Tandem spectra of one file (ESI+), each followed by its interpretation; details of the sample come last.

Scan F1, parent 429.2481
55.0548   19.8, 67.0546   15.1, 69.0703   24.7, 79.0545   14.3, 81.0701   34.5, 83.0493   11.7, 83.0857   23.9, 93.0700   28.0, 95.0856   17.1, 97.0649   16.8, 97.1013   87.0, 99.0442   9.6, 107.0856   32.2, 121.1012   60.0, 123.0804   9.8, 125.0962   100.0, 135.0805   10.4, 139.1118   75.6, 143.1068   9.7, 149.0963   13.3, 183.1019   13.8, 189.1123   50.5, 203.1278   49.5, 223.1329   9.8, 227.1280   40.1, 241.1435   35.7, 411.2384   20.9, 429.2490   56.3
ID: The ion is C22H37O8+. Confidence 0.98. Observed at 255 s.
Fragment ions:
- 55.0548: C4H7+
- 67.0546: C5H7+
- 69.0703: C5H9+
- 79.0545: C6H7+
- 81.0701: C6H9+
- 83.0493: C5H7O+
- 83.0857: C6H11+
- 93.0700: C7H9+
- 95.0856: C7H11+
- 97.0649: C6H9O+
- 97.1013: C7H13+
- 99.0442: C5H7O2+
- 107.0856: C8H11+
- 135.0805: C9H11O+
- 139.1118: C9H15O+
- 143.1068: C8H15O2+
- 149.0963: C10H13O+
- 183.1019: C10H15O3+
- 189.1123: C9H17O4+
- 203.1278: C10H19O4+
- 223.1329: C13H19O3+
- 227.1280: C12H19O4+
- 241.1435: C13H21O4+
- 411.2384: C22H35O7+
- 429.2490: C22H37O8+ (precursor)

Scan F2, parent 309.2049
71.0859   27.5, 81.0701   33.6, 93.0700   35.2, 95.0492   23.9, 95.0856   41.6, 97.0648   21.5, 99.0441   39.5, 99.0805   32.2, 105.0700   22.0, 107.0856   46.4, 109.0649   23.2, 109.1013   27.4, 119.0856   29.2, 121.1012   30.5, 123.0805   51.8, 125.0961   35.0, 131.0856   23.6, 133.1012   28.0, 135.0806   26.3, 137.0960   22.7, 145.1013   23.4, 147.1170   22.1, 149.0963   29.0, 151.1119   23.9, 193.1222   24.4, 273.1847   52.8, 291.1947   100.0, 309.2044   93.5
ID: Unassigned. Observed at 241 s.

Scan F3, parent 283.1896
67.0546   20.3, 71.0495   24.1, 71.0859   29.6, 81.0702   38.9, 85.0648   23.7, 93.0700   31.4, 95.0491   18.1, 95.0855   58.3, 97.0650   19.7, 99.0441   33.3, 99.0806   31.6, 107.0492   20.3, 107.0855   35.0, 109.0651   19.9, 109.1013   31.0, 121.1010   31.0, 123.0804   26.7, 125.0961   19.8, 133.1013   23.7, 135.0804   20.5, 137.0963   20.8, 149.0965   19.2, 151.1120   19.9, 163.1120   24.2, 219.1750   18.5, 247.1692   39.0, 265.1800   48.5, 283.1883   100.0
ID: Unassigned. Observed at 245 s.

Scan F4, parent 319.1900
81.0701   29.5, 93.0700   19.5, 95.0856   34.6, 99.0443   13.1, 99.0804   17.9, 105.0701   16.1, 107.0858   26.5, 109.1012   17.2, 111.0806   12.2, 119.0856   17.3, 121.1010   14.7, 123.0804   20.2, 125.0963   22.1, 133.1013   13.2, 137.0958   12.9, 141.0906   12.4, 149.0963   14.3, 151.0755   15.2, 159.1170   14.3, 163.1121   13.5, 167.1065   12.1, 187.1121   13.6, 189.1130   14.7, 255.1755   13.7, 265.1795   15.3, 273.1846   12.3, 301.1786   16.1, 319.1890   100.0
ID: The ion is C19H27O4+. Confidence 0.97. Observed at 245 s.
Fragment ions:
- 81.0701: C6H9+
- 93.0700: C7H9+
- 95.0856: C7H11+
- 99.0443: C5H7O2+
- 99.0804: C6H11O+
- 105.0701: C8H9+
- 107.0858: C8H11+
- 109.1012: C8H13+
- 111.0806: C7H11O+
- 119.0856: C9H11+
- 137.0958: C9H13O+
- 141.0906: C8H13O2+
- 149.0963: C10H13O+
- 151.0755: C9H11O2+
- 159.1170: C12H15+
- 163.1121: C11H15O+
- 167.1065: C10H15O2+
- 187.1121: C13H15O+
- 189.1130: C9H17O4+
- 255.1755: C18H23O+
- 265.1795: C16H25O3+
- 273.1846: C18H25O2+
- 319.1890: C19H27O4+ (precursor)

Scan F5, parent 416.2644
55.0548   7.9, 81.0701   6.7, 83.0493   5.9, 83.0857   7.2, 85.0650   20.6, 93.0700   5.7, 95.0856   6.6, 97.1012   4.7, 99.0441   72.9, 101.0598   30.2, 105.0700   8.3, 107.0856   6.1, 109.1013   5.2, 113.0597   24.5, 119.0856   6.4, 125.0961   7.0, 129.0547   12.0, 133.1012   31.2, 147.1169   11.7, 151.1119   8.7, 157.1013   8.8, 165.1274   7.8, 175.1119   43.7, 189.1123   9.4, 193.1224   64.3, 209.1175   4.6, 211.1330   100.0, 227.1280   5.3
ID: Likely formula C21H34O7 ([M+NH4]+, ion C21H38NO7+). Confidence 0.97. Observed at 255 s.
Fragment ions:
- 55.0548: C4H7+
- 81.0701: C6H9+
- 83.0493: C5H7O+
- 83.0857: C6H11+
- 85.0650: C5H9O+
- 93.0700: C7H9+
- 95.0856: C7H11+
- 97.1012: C7H13+
- 99.0441: C5H7O2+
- 101.0598: C5H9O2+
- 105.0700: C8H9+
- 107.0856: C8H11+
- 109.1013: C8H13+
- 113.0597: C6H9O2+
- 119.0856: C9H11+
- 129.0547: C6H9O3+
- 147.1169: C11H15+
- 151.1119: C10H15O+
- 157.1013: C12H13+
- 165.1274: C11H17O+
- 175.1119: C12H15O+
- 189.1123: C9H17O4+
- 193.1224: C12H17O2+
- 209.1175: C12H17O3+
- 211.1330: C12H19O3+
- 227.1280: C12H19O4+

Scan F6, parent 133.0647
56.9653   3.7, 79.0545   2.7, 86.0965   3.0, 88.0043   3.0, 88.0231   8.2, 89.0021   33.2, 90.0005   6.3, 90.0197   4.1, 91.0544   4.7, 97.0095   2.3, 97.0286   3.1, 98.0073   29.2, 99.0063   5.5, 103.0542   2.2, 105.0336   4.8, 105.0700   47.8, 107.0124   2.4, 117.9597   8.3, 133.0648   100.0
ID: The ion is C9H9O+. Confidence 0.99. Observed at 249 s.
Fragment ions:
- 79.0545: C6H7+
- 91.0544: C7H7+
- 103.0542: C8H7+
- 105.0336: C7H5O+
- 105.0700: C8H9+
- 133.0648: C9H9O+ (precursor)

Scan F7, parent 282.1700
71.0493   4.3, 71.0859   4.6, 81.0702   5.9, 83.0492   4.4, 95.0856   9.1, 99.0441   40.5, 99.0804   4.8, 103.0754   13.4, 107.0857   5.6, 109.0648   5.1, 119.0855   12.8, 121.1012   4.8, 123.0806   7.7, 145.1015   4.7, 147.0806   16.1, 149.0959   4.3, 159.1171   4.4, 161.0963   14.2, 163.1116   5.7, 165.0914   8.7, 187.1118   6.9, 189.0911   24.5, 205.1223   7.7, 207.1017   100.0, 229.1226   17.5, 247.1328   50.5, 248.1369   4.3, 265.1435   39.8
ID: Likely formula C15H20O4 ([M+NH4]+, ion C15H24NO4+). Confidence 0.96. Observed at 234 s.
Fragment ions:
- 71.0493: C4H7O+
- 71.0859: C5H11+
- 81.0702: C6H9+
- 83.0492: C5H7O+
- 95.0856: C7H11+
- 99.0441: C5H7O2+
- 99.0804: C6H11O+
- 103.0754: C5H11O2+
- 107.0857: C8H11+
- 109.0648: C7H9O+
- 119.0855: C9H11+
- 145.1015: C11H13+
- 147.0806: C10H11O+
- 149.0959: C10H13O+
- 159.1171: C12H15+
- 161.0963: C11H13O+
- 163.1116: C11H15O+
- 165.0914: C10H13O2+
- 187.1118: C13H15O+
- 189.0911: C12H13O2+
- 205.1223: C13H17O2+
- 207.1017: C12H15O3+
- 229.1226: C15H17O2+
- 247.1328: C15H19O3+
- 265.1435: C15H21O4+

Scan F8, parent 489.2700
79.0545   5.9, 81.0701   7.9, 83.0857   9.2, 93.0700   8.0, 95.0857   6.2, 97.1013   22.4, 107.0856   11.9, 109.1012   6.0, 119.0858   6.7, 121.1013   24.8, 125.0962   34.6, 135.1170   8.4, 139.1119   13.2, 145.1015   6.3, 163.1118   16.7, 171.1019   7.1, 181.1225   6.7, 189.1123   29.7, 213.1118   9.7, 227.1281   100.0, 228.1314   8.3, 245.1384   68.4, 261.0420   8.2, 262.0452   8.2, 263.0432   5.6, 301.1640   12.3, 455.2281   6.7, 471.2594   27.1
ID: The ion is C24H41O10+. Confidence 0.98. Observed at 240 s.
Fragment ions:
- 79.0545: C6H7+
- 81.0701: C6H9+
- 83.0857: C6H11+
- 93.0700: C7H9+
- 95.0857: C7H11+
- 97.1013: C7H13+
- 107.0856: C8H11+
- 109.1012: C8H13+
- 119.0858: C9H11+
- 135.1170: C10H15+
- 139.1119: C9H15O+
- 145.1015: C11H13+
- 163.1118: C11H15O+
- 171.1019: C9H15O3+
- 181.1225: C11H17O2+
- 189.1123: C9H17O4+
- 213.1118: C11H17O4+
- 227.1281: C12H19O4+
- 245.1384: C12H21O5+
- 301.1640: C15H25O6+
- 455.2281: C23H35O9+
- 471.2594: C24H39O9+

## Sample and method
Organism or sample type: Homo sapiens
Mass spectrometer: Q Exactive
Study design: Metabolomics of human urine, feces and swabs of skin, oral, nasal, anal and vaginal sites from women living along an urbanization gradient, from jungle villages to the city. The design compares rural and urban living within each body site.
Extract: ethanol-water (9:1)
Material: nasal cavity
Method: C18 positive ESI, Q Exactive
Clinical group: healthy
Data set: Amerindians UrbanizationGradient
